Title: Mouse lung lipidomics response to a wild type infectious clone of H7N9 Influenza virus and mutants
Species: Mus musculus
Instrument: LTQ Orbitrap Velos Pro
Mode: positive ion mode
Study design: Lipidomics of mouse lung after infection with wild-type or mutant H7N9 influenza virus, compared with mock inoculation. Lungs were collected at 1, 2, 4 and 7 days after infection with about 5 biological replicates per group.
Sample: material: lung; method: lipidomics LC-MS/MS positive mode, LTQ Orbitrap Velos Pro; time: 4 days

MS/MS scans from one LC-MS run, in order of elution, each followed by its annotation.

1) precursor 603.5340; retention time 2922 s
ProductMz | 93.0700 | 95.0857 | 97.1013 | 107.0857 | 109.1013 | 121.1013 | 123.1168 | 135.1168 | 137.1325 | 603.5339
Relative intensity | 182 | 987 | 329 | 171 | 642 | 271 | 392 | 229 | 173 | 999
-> The ion is C39H71O4+.
Fragment ions: 603.5339 = C39H71O4+ (precursor); 137.1325 = C10H17+; 135.1168 = C10H15+; 123.1168 = C9H15+; 121.1013 = C9H13+; 109.1013 = C8H13+; 107.0857 = C8H11+; 97.1013 = C7H13+; 95.0857 = C7H11+; 93.0700 = C7H9+

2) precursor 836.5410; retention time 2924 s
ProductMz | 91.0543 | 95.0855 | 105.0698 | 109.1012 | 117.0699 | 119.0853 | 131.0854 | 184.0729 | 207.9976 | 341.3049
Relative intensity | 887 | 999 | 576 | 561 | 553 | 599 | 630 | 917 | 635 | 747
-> [M+H]+ of PS 40:6, C46H78NO10P.
Fragment ions: 341.3049 = C21H41O3+; 184.0729 = C5H15NO4P+; 131.0854 = C10H11+; 119.0853 = C9H11+; 117.0699 = C9H9+; 109.1012 = C8H13+; 105.0698 = C8H9+; 95.0855 = C7H11+; 91.0543 = C7H7+

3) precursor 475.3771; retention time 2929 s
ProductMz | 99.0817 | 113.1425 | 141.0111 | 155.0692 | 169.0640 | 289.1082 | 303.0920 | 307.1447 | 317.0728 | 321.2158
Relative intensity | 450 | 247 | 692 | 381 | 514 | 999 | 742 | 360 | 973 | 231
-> Unassigned.

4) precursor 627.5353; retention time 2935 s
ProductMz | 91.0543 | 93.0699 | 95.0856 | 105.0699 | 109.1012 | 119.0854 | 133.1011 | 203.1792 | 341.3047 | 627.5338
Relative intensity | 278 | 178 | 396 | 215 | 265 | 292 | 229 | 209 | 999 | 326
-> Likely formula C41H72O5 ([M+H-H2O]+, ion C41H71O4+). Likely class: Glycerolipids.
Fragment ions: 627.5338 = C41H71O4+ (precursor); 341.3047 = C21H41O3+; 203.1792 = C15H23+; 133.1011 = C10H13+; 119.0854 = C9H11+; 109.1012 = C8H13+; 105.0699 = C8H9+; 95.0856 = C7H11+; 93.0699 = C7H9+; 91.0543 = C7H7+

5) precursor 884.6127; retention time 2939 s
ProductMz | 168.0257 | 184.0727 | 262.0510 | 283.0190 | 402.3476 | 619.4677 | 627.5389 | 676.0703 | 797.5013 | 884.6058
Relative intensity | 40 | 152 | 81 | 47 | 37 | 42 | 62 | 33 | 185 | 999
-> phosphatidylcholine; PC 44:9; C52H86NO8P; [M+H]+.
Fragment ions: 884.6058 = C52H87NO8P+ (precursor); 627.5389 = C44H69NO+•; 619.4677 = C34H68O7P+; 184.0727 = C5H15NO4P+

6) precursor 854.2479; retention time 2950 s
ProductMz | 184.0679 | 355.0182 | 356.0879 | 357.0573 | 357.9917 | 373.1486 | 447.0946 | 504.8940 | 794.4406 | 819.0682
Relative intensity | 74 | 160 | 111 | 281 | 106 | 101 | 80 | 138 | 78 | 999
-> No confident match or formula.

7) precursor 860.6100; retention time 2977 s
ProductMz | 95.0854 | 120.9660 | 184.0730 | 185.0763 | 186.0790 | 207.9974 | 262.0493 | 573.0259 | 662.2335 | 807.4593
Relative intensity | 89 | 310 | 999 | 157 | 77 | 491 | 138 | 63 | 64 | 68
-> Fragments are those of a phosphatidylcholine. Mass fits PC 42:7, C50H86NO8P, as [M+H]+.
Fragment ions: 184.0730 = C5H15NO4P+; 95.0854 = C7H11+

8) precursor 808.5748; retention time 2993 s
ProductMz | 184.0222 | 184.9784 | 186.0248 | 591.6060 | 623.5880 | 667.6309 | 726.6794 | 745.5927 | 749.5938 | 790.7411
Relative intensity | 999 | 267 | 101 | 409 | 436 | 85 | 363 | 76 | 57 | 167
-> Unknown.

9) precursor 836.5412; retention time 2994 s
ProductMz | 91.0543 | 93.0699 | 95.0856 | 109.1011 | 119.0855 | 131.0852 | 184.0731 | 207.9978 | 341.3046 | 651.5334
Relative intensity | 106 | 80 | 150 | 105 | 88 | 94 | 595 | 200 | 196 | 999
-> Lipid: PS 40:6 (C46H78NO10P, [M+H]+). Only the total of carbons and double bonds is known.
Fragment ions: 341.3046 = C21H41O3+; 131.0852 = C10H11+; 119.0855 = C9H11+; 109.1011 = C8H13+; 95.0856 = C7H11+; 93.0699 = C7H9+; 91.0543 = C7H7+

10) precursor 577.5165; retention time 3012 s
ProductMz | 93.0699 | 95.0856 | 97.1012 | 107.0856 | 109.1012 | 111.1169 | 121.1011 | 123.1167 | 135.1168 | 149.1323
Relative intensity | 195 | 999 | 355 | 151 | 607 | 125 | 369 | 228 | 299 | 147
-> The ion is C37H69O4+.
Fragment ions: 149.1323 = C11H17+; 135.1168 = C10H15+; 123.1167 = C9H15+; 121.1011 = C9H13+; 111.1169 = C8H15+; 109.1012 = C8H13+; 107.0856 = C8H11+; 97.1012 = C7H13+; 95.0856 = C7H11+; 93.0699 = C7H9+

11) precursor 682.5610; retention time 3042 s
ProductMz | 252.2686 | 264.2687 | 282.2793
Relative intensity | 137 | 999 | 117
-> Likely formula C40H77NO8 ([M+H-H2O]+, ion C40H76NO7+).
Fragment ions: 282.2793 = C18H36NO+; 264.2687 = C18H34N+; 252.2686 = C17H34N+

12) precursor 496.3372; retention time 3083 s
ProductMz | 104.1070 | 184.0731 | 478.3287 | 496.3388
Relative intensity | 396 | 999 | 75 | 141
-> lysophosphatidylcholine; LPC 16:0; C24H50NO7P; [M+H]+.
Fragment ions: 496.3388 = C24H51NO7P+ (precursor); 478.3287 = C24H49NO6P+ (loss of H2O); 184.0731 = C5H15NO4P+; 104.1070 = C5H14NO+

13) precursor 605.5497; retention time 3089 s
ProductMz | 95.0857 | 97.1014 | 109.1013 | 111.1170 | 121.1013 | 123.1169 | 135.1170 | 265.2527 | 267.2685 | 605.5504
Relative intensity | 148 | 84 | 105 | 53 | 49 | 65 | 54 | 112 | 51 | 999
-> Likely formula C39H74O5 ([M+H-H2O]+, ion C39H73O4+). Likely class: Glycerolipids.
Fragment ions: 605.5504 = C39H73O4+ (precursor); 267.2685 = C18H35O+; 265.2527 = C18H33O+; 135.1170 = C10H15+; 123.1169 = C9H15+; 121.1013 = C9H13+; 111.1170 = C8H15+; 109.1013 = C8H13+; 97.1014 = C7H13+; 95.0857 = C7H11+

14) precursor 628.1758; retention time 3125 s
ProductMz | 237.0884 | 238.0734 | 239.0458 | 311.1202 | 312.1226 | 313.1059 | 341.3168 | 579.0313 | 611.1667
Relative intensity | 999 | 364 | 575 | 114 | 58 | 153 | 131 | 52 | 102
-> Unknown.

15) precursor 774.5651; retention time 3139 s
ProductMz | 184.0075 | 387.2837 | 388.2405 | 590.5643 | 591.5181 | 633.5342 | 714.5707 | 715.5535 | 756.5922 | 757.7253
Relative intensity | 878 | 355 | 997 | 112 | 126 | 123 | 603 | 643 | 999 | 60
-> No confident match or formula.

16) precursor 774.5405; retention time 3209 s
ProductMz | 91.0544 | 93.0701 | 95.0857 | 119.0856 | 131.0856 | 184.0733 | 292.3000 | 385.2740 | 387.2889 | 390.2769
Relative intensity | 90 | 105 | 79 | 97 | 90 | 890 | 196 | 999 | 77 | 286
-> The ion is C45H77NO7P+.
Fragment ions: 390.2769 = C20H41NO4P+; 387.2889 = C25H39O3+; 385.2740 = C25H37O3+; 292.3000 = C20H38N+; 184.0733 = C5H15NO4P+; 131.0856 = C10H11+; 119.0856 = C9H11+; 95.0857 = C7H11+; 93.0701 = C7H9+; 91.0544 = C7H7+

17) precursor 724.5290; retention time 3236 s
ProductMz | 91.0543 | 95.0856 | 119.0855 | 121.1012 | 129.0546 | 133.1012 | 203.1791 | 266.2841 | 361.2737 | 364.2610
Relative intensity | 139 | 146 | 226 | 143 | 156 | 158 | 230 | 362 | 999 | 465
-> The ion is C41H75NO7P+. Likely class: Glycerophospholipids.
Fragment ions: 364.2610 = C18H39NO4P+; 361.2737 = C23H37O3+; 266.2841 = C18H36N+; 203.1791 = C15H23+; 133.1012 = C10H13+; 129.0546 = C6H9O3+; 121.1012 = C9H13+; 119.0855 = C9H11+; 95.0856 = C7H11+; 91.0543 = C7H7+

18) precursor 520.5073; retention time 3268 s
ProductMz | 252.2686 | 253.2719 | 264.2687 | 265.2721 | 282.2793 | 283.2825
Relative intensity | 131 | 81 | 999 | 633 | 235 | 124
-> ceramide; Cer 18:1;O2/16:0; C34H67NO3; [M+H-H2O]+.
Fragment ions: 282.2793 = C18H36NO+; 264.2687 = C18H34N+; 252.2686 = C17H34N+

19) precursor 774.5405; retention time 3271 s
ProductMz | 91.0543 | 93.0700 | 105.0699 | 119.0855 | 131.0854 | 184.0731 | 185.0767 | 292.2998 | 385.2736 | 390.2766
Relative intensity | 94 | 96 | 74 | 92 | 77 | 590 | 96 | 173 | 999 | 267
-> The ion is C45H77NO7P+.
Fragment ions: 390.2766 = C20H41NO4P+; 385.2736 = C25H37O3+; 292.2998 = C20H38N+; 184.0731 = C5H15NO4P+; 131.0854 = C10H11+; 119.0855 = C9H11+; 105.0699 = C8H9+; 93.0700 = C7H9+; 91.0543 = C7H7+

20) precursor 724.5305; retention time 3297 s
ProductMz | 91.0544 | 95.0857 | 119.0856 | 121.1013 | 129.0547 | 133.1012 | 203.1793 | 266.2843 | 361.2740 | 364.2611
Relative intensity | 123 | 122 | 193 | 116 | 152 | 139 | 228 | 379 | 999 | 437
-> The ion is C41H75NO7P+.
Fragment ions: 364.2611 = C18H39NO4P+; 361.2740 = C23H37O3+; 266.2843 = C18H36N+; 203.1793 = C15H23+; 133.1012 = C10H13+; 129.0547 = C6H9O3+; 121.1013 = C9H13+; 119.0856 = C9H11+; 95.0857 = C7H11+; 91.0544 = C7H7+

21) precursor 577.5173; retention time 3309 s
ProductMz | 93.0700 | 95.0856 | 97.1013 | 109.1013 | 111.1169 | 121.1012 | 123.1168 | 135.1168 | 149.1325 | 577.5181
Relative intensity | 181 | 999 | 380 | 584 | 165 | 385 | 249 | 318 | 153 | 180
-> The ion is C37H69O4+. Likely class: Glycerolipids.
Fragment ions: 577.5181 = C37H69O4+ (precursor); 149.1325 = C11H17+; 135.1168 = C10H15+; 123.1168 = C9H15+; 121.1012 = C9H13+; 111.1169 = C8H15+; 109.1013 = C8H13+; 97.1013 = C7H13+; 95.0856 = C7H11+; 93.0700 = C7H9+

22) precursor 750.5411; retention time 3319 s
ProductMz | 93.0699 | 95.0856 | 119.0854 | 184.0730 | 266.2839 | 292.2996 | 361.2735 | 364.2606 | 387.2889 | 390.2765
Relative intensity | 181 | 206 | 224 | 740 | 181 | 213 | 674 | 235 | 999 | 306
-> The ion is C43H77NO7P+.
Fragment ions: 390.2765 = C20H41NO4P+; 387.2889 = C25H39O3+; 364.2606 = C18H39NO4P+; 361.2735 = C23H37O3+; 292.2996 = C20H38N+; 266.2839 = C18H36N+; 184.0730 = C5H15NO4P+; 119.0854 = C9H11+; 95.0856 = C7H11+; 93.0699 = C7H9+

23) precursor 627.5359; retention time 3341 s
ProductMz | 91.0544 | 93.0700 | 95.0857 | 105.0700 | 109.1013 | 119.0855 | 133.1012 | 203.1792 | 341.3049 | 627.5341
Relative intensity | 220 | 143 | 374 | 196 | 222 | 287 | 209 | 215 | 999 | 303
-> Likely formula C41H72O5 ([M+H-H2O]+, ion C41H71O4+).
Fragment ions: 627.5341 = C41H71O4+ (precursor); 341.3049 = C21H41O3+; 203.1792 = C15H23+; 133.1012 = C10H13+; 119.0855 = C9H11+; 109.1013 = C8H13+; 105.0700 = C8H9+; 95.0857 = C7H11+; 93.0700 = C7H9+; 91.0544 = C7H7+

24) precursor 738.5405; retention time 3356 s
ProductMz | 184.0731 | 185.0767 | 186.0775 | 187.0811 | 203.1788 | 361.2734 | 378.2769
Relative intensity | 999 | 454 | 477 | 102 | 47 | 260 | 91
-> ether phosphatidylcholine; PC O-34:5; C42H76NO7P; [M+H]+.
Fragment ions: 378.2769 = C19H41NO4P+; 361.2734 = C23H37O3+; 203.1788 = C15H23+; 184.0731 = C5H15NO4P+

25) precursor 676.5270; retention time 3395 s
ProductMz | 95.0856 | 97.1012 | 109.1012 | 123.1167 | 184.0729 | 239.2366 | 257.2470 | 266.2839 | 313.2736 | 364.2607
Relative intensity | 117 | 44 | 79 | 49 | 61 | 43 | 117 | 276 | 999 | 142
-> Likely formula C37H74NO7P ([M+H]+, ion C37H75NO7P+).
Fragment ions: 364.2607 = C18H39NO4P+; 313.2736 = C19H37O3+; 266.2839 = C18H36N+; 257.2470 = C16H33O2+; 239.2366 = C16H31O+; 184.0729 = C5H15NO4P+; 123.1167 = C9H15+; 109.1012 = C8H13+; 97.1012 = C7H13+; 95.0856 = C7H11+

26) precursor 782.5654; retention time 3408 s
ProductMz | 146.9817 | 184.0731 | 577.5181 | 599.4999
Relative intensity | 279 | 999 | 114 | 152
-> The ion is C42H82NNaO8P+.
Fragment ions: 599.4999 = C37H68NaO4+; 146.9817 = C2H5NaO4P+

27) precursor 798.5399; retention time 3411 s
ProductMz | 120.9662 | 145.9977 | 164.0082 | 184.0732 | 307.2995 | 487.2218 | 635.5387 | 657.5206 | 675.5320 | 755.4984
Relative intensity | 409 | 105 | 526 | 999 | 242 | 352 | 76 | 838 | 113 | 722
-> The ion is C45H78NNaO7P+.
Fragment ions: 755.4984 = C43H73NaO7P+ (loss of C2H5N); 657.5206 = C43H70NaO3+; 487.2218 = C25H37NaO6P+; 307.2995 = C21H39O+; 164.0082 = C2H8NNaO4P+; 145.9977 = C2H6NNaO3P+

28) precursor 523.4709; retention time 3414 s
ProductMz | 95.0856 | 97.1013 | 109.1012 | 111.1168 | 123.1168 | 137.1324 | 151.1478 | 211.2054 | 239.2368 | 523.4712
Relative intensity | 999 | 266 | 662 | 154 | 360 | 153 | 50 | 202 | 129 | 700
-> The ion is C33H63O4+.
Fragment ions: 523.4712 = C33H63O4+ (precursor); 239.2368 = C16H31O+; 211.2054 = C14H27O+; 151.1478 = C11H19+; 137.1324 = C10H17+; 123.1168 = C9H15+; 111.1168 = C8H15+; 109.1012 = C8H13+; 97.1013 = C7H13+; 95.0856 = C7H11+

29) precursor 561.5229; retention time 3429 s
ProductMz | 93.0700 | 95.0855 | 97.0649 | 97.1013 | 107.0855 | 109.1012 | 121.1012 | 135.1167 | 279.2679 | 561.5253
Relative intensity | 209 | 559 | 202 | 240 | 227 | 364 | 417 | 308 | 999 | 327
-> Ion formula probably C37H69O3+.
Fragment ions: 561.5253 = C37H69O3+ (precursor); 279.2679 = C19H35O+; 135.1167 = C10H15+; 121.1012 = C9H13+; 109.1012 = C8H13+; 107.0855 = C8H11+; 97.1013 = C7H13+; 97.0649 = C6H9O+; 95.0855 = C7H11+; 93.0700 = C7H9+

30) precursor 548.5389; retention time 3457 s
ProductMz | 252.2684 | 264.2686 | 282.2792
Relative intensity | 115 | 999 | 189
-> Lipid: Cer 18:1;O2/18:0 (C36H71NO3, [M+H-H2O]+).
Fragment ions: 282.2792 = C18H36NO+; 264.2686 = C18H34N+; 252.2684 = C17H34N+
